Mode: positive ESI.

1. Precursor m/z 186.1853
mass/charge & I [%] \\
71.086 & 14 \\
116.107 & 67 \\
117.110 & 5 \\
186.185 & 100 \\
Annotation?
Likely formula C11H23NO ([M+H]+, ion C11H24NO+). RT = 4.8 min.
Chance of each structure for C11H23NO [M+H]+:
4-methyl-N-(2-methylbutyl)pentanamide, CCC(C)CNC(=O)CCC(C)C (18%)
CCC(C)CNC(=O)C(C)C(C)C (in silico) (13%)
N-[(2S)-2-methylbutyl]hexanamide, CCCCCC(=O)NCC(C)CC (11%)
N-pentylhexanamide, CCCCCNC(=O)CCCCC (5%)
3-methyl-N-(2-methylbutyl)pentanamide, CCC(C)CNC(=O)CC(C)CC (3%)
other (50%)
Peak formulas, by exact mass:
71.086 = C5H11+
116.107 = C6H14NO+
186.185 = C11H24NO+ precursor

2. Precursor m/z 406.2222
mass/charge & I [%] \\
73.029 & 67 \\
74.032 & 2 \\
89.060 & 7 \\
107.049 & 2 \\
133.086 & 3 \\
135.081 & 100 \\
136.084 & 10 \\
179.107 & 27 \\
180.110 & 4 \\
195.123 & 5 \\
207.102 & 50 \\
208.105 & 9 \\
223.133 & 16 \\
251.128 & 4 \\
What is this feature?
Likely formula C22H28O6 ([M+NH4]+, ion C22H32NO6+). RT = 4.7 min.
Chance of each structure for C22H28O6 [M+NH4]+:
CC(C)(c1ccc(OCCOC=O)cc1)c1ccc(OCCOCCO)cc1 (in silico) (11%)
other (89%)
Peak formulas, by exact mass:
73.029 = C3H5O2+
135.081 = C9H11O+
179.107 = C11H15O2+
195.123 = C8H19O5+
207.102 = C12H15O3+
223.133 = C13H19O3+
251.128 = C14H19O4+

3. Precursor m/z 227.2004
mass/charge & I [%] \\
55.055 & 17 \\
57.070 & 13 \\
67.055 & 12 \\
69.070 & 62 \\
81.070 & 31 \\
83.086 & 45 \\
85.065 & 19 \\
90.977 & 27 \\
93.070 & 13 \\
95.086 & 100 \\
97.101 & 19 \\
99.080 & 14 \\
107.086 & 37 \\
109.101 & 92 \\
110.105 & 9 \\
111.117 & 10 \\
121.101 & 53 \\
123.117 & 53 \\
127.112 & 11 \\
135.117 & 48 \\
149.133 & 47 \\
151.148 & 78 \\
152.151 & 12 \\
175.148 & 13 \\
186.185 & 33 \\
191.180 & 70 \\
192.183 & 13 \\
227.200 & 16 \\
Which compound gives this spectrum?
Ion formula C14H27O2+; adduct and structure open. RT = 4.9 min.
Peak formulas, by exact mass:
55.055 = C4H7+
57.070 = C4H9+
67.055 = C5H7+
69.070 = C5H9+
81.070 = C6H9+
83.086 = C6H11+
85.065 = C5H9O+
93.070 = C7H9+
95.086 = C7H11+
97.101 = C7H13+
99.080 = C6H11O+
107.086 = C8H11+
109.101 = C8H13+
111.117 = C8H15+
127.112 = C8H15O+
149.133 = C11H17+
151.148 = C11H19+
175.148 = C13H19+
191.180 = C14H23+
227.200 = C14H27O2+ precursor

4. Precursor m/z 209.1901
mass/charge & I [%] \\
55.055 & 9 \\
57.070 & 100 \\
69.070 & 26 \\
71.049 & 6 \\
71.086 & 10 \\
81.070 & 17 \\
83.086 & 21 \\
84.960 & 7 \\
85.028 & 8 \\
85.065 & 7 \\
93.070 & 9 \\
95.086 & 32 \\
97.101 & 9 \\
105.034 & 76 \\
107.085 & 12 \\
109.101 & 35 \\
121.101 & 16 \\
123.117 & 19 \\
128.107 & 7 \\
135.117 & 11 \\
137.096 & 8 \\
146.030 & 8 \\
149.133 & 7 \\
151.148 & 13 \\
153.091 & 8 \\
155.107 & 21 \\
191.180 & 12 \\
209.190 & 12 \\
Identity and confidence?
Ion formula C14H25O+; adduct and structure open. RT = 4.8 min.
Peak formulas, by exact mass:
55.055 = C4H7+
57.070 = C4H9+
69.070 = C5H9+
71.049 = C4H7O+
71.086 = C5H11+
81.070 = C6H9+
83.086 = C6H11+
85.065 = C5H9O+
93.070 = C7H9+
95.086 = C7H11+
97.101 = C7H13+
107.085 = C8H11+
109.101 = C8H13+
135.117 = C10H15+
137.096 = C9H13O+
149.133 = C11H17+
151.148 = C11H19+
191.180 = C14H23+
209.190 = C14H25O+ precursor

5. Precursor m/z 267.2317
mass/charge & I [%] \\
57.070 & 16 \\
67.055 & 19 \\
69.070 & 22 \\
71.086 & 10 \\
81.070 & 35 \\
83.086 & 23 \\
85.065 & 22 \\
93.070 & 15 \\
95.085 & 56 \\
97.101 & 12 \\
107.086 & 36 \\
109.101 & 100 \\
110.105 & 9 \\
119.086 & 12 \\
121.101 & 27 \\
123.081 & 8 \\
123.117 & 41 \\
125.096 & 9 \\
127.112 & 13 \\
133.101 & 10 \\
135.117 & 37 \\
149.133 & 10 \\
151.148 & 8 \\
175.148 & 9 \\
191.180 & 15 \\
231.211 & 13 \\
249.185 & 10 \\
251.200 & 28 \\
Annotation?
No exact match. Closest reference: FA 18:1 ([M+H]+ 283.2632), shifted by -16.0313 (-CH4). (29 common, 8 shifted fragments) So [M+H]+ of C17H30O2. The formula is firmer than the structure. RT = 4.7 min.
Peak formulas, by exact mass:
57.070 = C4H9+
67.055 = C5H7+
69.070 = C5H9+
71.086 = C5H11+
81.070 = C6H9+
83.086 = C6H11+
85.065 = C5H9O+
93.070 = C7H9+
95.085 = C7H11+
97.101 = C7H13+
107.086 = C8H11+
109.101 = C8H13+
119.086 = C9H11+
125.096 = C8H13O+
127.112 = C8H15O+
133.101 = C10H13+
135.117 = C10H15+
149.133 = C11H17+
151.148 = C11H19+
231.211 = C17H27+

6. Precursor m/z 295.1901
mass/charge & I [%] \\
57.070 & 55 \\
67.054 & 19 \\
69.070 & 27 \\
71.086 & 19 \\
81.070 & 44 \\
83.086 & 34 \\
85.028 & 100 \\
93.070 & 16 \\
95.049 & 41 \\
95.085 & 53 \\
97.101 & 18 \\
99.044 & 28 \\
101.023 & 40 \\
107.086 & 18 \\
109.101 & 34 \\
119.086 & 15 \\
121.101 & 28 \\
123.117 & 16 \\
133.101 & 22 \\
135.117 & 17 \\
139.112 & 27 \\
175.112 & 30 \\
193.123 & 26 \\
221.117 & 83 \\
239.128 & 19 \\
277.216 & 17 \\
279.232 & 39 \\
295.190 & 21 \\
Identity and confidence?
Ion formula C17H27O4+; adduct and structure open. RT = 4.8 min.
Peak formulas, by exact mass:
57.070 = C4H9+
67.054 = C5H7+
69.070 = C5H9+
71.086 = C5H11+
81.070 = C6H9+
83.086 = C6H11+
85.028 = C4H5O2+
93.070 = C7H9+
95.049 = C6H7O+
95.085 = C7H11+
97.101 = C7H13+
99.044 = C5H7O2+
101.023 = C4H5O3+
107.086 = C8H11+
109.101 = C8H13+
119.086 = C9H11+
133.101 = C10H13+
135.117 = C10H15+
139.112 = C9H15O+
175.112 = C12H15O+
193.123 = C12H17O2+
221.117 = C13H17O3+
239.128 = C13H19O4+
295.190 = C17H27O4+ precursor

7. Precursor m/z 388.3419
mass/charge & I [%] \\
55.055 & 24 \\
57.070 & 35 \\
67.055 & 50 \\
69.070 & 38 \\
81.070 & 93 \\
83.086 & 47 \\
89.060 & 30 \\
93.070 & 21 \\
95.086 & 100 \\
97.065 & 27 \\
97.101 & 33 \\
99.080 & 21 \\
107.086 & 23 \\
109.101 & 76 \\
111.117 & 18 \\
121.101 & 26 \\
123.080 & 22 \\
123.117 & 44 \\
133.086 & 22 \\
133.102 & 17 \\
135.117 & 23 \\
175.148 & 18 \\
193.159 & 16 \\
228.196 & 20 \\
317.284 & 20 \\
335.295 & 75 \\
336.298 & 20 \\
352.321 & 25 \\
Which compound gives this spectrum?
Ion formula C22H46NO4+; adduct and structure open. RT = 4.9 min.
Peak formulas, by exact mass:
55.055 = C4H7+
57.070 = C4H9+
67.055 = C5H7+
69.070 = C5H9+
81.070 = C6H9+
83.086 = C6H11+
93.070 = C7H9+
95.086 = C7H11+
97.065 = C6H9O+
97.101 = C7H13+
99.080 = C6H11O+
107.086 = C8H11+
109.101 = C8H13+
111.117 = C8H15+
133.102 = C10H13+
135.117 = C10H15+
175.148 = C13H19+
193.159 = C13H21O+
228.196 = C13H26NO2+
317.284 = C22H37O+
335.295 = C22H39O2+
352.321 = C22H42NO2+

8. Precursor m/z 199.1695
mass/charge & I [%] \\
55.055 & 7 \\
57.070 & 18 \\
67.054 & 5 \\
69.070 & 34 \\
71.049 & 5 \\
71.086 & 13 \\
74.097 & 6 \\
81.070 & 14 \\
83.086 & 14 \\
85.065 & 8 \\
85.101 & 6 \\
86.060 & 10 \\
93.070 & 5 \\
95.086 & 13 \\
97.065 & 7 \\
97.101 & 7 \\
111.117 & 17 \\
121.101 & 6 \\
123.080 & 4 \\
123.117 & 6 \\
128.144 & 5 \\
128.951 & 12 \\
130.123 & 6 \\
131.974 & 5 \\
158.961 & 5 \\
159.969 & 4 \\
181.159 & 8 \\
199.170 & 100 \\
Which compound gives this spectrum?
Ion formula C12H23O2+; adduct and structure open. Possibly formed in the source. RT = 4.8 min.
Peak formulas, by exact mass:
55.055 = C4H7+
57.070 = C4H9+
67.054 = C5H7+
69.070 = C5H9+
71.049 = C4H7O+
71.086 = C5H11+
81.070 = C6H9+
83.086 = C6H11+
85.065 = C5H9O+
85.101 = C6H13+
93.070 = C7H9+
95.086 = C7H11+
97.065 = C6H9O+
97.101 = C7H13+
111.117 = C8H15+
181.159 = C12H21O+
199.170 = C12H23O2+ precursor

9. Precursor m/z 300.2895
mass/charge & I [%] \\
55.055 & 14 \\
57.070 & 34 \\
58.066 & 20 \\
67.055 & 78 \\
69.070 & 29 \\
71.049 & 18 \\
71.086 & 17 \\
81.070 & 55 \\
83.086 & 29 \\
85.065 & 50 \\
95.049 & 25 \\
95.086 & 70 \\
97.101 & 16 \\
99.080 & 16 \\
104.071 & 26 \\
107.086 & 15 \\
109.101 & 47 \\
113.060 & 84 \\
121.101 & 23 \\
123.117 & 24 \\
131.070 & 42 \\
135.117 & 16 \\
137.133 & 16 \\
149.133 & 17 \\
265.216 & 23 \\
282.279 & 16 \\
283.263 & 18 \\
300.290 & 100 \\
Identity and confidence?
Ion formula C18H38NO2+; adduct and structure open. RT = 4.9 min.
Peak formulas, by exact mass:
55.055 = C4H7+
57.070 = C4H9+
67.055 = C5H7+
69.070 = C5H9+
71.049 = C4H7O+
71.086 = C5H11+
81.070 = C6H9+
83.086 = C6H11+
85.065 = C5H9O+
95.049 = C6H7O+
95.086 = C7H11+
97.101 = C7H13+
99.080 = C6H11O+
107.086 = C8H11+
109.101 = C8H13+
113.060 = C6H9O2+
135.117 = C10H15+
137.133 = C10H17+
149.133 = C11H17+
282.279 = C18H36NO+
283.263 = C18H35O2+
300.290 = C18H38NO2+ precursor

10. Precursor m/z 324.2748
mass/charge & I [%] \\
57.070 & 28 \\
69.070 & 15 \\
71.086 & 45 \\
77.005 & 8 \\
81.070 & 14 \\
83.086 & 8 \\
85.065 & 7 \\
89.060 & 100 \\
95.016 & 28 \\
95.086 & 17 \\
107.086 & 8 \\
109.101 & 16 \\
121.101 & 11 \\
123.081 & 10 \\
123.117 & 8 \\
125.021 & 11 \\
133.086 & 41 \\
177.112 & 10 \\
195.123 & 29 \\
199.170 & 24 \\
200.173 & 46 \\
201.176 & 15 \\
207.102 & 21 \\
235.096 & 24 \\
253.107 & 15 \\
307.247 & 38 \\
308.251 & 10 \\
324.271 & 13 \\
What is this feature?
Likely formula C16H34O5 ([M+NH4]+, ion C16H38NO5+). Class: Organooxygen compounds. RT = 4.8 min.
Chance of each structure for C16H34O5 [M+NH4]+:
CCCCCCCCOCCOCCOCCOCCO (42%)
2-[2-[2-[2-(3-methylheptoxy)ethoxy]ethoxy]ethoxy]ethanol, CCCCC(C)CCOCCOCCOCCOCCO (3%)
other (55%)
Peak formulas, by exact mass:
57.070 = C4H9+
69.070 = C5H9+
71.086 = C5H11+
81.070 = C6H9+
83.086 = C6H11+
85.065 = C5H9O+
89.060 = C4H9O2+
95.086 = C7H11+
107.086 = C8H11+
109.101 = C8H13+
133.086 = C6H13O3+
177.112 = C8H17O4+
195.123 = C8H19O5+
307.247 = C16H35O5+
324.271 = C16H38NO5+ precursor

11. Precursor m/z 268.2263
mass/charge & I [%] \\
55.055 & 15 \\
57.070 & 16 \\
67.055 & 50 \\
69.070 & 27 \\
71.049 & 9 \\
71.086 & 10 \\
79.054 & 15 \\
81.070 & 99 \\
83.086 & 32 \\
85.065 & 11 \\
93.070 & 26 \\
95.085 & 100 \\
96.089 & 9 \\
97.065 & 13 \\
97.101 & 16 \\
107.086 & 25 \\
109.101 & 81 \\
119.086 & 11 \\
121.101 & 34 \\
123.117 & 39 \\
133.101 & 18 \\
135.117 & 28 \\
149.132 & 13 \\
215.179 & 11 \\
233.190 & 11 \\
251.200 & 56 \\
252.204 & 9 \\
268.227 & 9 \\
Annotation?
Ion formula C16H30NO2+; adduct and structure open. RT = 4.8 min.
Peak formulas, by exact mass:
55.055 = C4H7+
57.070 = C4H9+
67.055 = C5H7+
69.070 = C5H9+
71.049 = C4H7O+
71.086 = C5H11+
79.054 = C6H7+
81.070 = C6H9+
83.086 = C6H11+
85.065 = C5H9O+
93.070 = C7H9+
95.085 = C7H11+
97.065 = C6H9O+
97.101 = C7H13+
107.086 = C8H11+
109.101 = C8H13+
119.086 = C9H11+
133.101 = C10H13+
135.117 = C10H15+
149.132 = C11H17+
215.179 = C16H23+
233.190 = C16H25O+
251.200 = C16H27O2+
268.227 = C16H30NO2+ precursor

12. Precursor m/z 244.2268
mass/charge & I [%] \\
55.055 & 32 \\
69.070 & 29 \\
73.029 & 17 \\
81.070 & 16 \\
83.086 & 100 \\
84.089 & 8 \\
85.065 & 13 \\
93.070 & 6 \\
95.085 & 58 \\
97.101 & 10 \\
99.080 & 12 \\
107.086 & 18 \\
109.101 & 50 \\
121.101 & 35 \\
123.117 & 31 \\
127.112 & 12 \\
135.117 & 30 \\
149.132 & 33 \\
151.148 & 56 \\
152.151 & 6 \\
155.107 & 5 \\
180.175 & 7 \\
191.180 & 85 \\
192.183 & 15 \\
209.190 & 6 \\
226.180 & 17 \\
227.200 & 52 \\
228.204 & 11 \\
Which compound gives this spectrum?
Ion formula C14H30NO2+; adduct and structure open. RT = 4.8 min.
Peak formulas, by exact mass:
55.055 = C4H7+
69.070 = C5H9+
73.029 = C3H5O2+
81.070 = C6H9+
83.086 = C6H11+
85.065 = C5H9O+
93.070 = C7H9+
95.085 = C7H11+
97.101 = C7H13+
99.080 = C6H11O+
107.086 = C8H11+
109.101 = C8H13+
127.112 = C8H15O+
149.132 = C11H17+
151.148 = C11H19+
180.175 = C12H22N+
191.180 = C14H23+
209.190 = C14H25O+
227.200 = C14H27O2+

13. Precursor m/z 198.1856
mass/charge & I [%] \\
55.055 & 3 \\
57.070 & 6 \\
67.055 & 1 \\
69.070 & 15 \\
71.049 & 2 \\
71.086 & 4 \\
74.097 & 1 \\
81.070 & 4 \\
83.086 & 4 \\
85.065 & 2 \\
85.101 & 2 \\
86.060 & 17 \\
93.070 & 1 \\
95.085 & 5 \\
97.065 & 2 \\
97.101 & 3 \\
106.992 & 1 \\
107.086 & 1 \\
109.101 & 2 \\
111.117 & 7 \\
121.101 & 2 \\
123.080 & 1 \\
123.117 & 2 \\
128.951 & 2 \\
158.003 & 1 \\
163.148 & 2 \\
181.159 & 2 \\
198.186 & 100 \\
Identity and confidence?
Likely formula C12H23NO ([M+H]+, ion C12H24NO+). RT = 4.8 min.
Peak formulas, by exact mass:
55.055 = C4H7+
57.070 = C4H9+
67.055 = C5H7+
69.070 = C5H9+
71.049 = C4H7O+
71.086 = C5H11+
74.097 = C4H12N+
81.070 = C6H9+
83.086 = C6H11+
85.065 = C5H9O+
85.101 = C6H13+
86.060 = C4H8NO+
93.070 = C7H9+
95.085 = C7H11+
97.065 = C6H9O+
97.101 = C7H13+
107.086 = C8H11+
109.101 = C8H13+
111.117 = C8H15+
163.148 = C12H19+
181.159 = C12H21O+
198.186 = C12H24NO+ precursor

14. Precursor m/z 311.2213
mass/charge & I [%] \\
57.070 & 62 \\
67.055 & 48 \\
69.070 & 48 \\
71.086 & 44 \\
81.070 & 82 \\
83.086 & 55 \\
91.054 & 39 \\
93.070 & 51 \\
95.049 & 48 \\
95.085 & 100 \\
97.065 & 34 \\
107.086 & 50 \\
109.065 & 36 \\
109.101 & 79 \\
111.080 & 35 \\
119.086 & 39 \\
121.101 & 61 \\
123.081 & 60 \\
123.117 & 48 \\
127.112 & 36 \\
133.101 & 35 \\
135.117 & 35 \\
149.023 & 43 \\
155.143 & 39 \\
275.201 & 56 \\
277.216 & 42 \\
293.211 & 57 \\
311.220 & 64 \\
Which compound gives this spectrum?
Unknown. RT = 4.7 min

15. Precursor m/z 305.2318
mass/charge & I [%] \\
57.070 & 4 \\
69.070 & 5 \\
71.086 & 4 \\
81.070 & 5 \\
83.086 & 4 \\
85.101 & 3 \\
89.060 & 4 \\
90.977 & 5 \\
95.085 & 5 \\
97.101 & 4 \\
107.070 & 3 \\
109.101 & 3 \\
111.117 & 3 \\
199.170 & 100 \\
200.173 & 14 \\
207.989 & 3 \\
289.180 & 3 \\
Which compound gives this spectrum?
Likely formula C16H32O5 ([M+H]+, ion C16H33O5+). RT = 4.8 min.
Chance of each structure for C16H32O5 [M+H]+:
2-[2-(2-hydroxyethoxy)ethoxy]ethyl decanoate, CCCCCCCCCC(=O)OCCOCCOCCO (45%)
other (55%)
Peak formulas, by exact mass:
69.070 = C5H9+
81.070 = C6H9+
95.085 = C7H11+
97.101 = C7H13+
199.170 = C12H23O2+

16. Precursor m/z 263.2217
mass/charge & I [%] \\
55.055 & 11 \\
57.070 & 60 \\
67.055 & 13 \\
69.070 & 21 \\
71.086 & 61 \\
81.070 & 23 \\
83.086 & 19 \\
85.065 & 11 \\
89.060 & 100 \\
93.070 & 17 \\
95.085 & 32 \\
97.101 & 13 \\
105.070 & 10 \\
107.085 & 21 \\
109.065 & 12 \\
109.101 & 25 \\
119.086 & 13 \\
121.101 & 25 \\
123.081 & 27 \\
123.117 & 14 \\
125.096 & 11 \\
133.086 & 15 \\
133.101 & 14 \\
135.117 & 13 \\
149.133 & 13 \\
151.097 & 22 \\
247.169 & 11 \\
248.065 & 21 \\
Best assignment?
Likely formula C14H30O4 ([M+H]+, ion C14H31O4+). Class: Organooxygen compounds. RT = 4.7 min.
Peak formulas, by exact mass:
55.055 = C4H7+
57.070 = C4H9+
67.055 = C5H7+
69.070 = C5H9+
71.086 = C5H11+
81.070 = C6H9+
83.086 = C6H11+
85.065 = C5H9O+
93.070 = C7H9+
95.085 = C7H11+
97.101 = C7H13+
105.070 = C8H9+
107.085 = C8H11+
109.065 = C7H9O+
109.101 = C8H13+
119.086 = C9H11+
125.096 = C8H13O+
133.101 = C10H13+
135.117 = C10H15+
149.133 = C11H17+
151.097 = C6H15O4+

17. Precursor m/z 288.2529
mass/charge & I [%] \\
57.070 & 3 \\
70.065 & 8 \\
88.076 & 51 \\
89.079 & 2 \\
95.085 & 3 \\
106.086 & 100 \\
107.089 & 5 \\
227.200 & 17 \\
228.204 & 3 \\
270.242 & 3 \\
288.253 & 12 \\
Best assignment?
Neutral formula C16H33NO3 ([M+H]+); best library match Lauryl diethanolamide, SMILES CCCCCCCCCCCC(=O)N(CCO)CCO. The spectrum does not place double bonds or branches. RT = 4.8 min.
Peak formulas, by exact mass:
57.070 = C4H9+
70.065 = C4H8N+
88.076 = C4H10NO+
95.085 = C7H11+
106.086 = C4H12NO2+
227.200 = C14H27O2+
270.242 = C16H32NO2+
288.253 = C16H34NO3+ precursor

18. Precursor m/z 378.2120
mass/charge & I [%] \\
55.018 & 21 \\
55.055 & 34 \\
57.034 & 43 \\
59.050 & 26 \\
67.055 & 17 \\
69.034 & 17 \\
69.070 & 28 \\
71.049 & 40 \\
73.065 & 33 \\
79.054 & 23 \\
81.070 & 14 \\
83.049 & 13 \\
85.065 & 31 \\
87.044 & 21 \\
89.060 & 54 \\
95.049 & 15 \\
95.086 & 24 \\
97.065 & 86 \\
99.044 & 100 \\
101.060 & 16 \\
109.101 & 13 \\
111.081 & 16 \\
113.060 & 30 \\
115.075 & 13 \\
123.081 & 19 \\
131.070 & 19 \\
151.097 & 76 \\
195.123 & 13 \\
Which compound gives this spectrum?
Likely formula C17H28O8 ([M+NH4]+, ion C17H32NO8+). RT = 4.9 min.
Chance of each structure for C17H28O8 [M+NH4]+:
C(OCC(COCC1CO1)(COCC1CO1)COCC1CO1)C1CO1 (37%)
other (63%)
Peak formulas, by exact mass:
55.018 = C3H3O+
55.055 = C4H7+
57.034 = C3H5O+
59.050 = C3H7O+
67.055 = C5H7+
69.034 = C4H5O+
69.070 = C5H9+
71.049 = C4H7O+
73.065 = C4H9O+
79.054 = C6H7+
81.070 = C6H9+
83.049 = C5H7O+
85.065 = C5H9O+
87.044 = C4H7O2+
89.060 = C4H9O2+
95.049 = C6H7O+
95.086 = C7H11+
97.065 = C6H9O+
99.044 = C5H7O2+
101.060 = C5H9O2+
109.101 = C8H13+
111.081 = C7H11O+
113.060 = C6H9O2+
115.075 = C6H11O2+
131.070 = C6H11O3+
151.097 = C6H15O4+
195.123 = C8H19O5+

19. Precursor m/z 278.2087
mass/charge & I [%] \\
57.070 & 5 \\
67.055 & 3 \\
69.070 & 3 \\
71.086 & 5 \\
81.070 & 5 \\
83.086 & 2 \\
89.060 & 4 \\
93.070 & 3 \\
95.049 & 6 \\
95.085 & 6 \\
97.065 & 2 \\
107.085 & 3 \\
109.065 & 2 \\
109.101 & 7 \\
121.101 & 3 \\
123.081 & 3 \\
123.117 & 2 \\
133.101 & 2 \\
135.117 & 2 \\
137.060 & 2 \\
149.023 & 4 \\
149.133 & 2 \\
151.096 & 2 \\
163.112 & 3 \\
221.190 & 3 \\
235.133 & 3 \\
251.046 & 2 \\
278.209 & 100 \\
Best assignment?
Ion formula C15H29NNaO2+; adduct and structure open. This ion alone may not settle the call. RT = 4.7 min.
Peak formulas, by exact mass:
57.070 = C4H9+
67.055 = C5H7+
69.070 = C5H9+
71.086 = C5H11+
81.070 = C6H9+
83.086 = C6H11+
93.070 = C7H9+
95.049 = C6H7O+
95.085 = C7H11+
97.065 = C6H9O+
107.085 = C8H11+
109.065 = C7H9O+
109.101 = C8H13+
133.101 = C10H13+
135.117 = C10H15+
149.133 = C11H17+
221.190 = C15H25O+
278.209 = C15H29NNaO2+ precursor

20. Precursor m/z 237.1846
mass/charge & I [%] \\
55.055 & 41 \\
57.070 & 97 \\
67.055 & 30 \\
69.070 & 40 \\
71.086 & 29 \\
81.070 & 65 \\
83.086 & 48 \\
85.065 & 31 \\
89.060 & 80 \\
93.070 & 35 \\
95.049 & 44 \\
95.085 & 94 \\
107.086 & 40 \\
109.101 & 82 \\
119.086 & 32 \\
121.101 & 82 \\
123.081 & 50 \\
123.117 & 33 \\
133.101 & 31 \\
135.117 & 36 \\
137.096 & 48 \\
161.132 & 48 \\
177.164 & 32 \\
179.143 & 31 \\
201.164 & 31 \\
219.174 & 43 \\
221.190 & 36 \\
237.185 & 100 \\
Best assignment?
Ion formula C15H25O2+; adduct and structure open. RT = 4.9 min.
Peak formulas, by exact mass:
55.055 = C4H7+
57.070 = C4H9+
67.055 = C5H7+
69.070 = C5H9+
71.086 = C5H11+
81.070 = C6H9+
83.086 = C6H11+
85.065 = C5H9O+
93.070 = C7H9+
95.049 = C6H7O+
95.085 = C7H11+
107.086 = C8H11+
109.101 = C8H13+
119.086 = C9H11+
133.101 = C10H13+
135.117 = C10H15+
137.096 = C9H13O+
161.132 = C12H17+
177.164 = C13H21+
179.143 = C12H19O+
201.164 = C15H21+
219.174 = C15H23O+
237.185 = C15H25O2+ precursor

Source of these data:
MS platform: Q Exactive
Run type: blank
Dataset: Schizophrenia and aging study
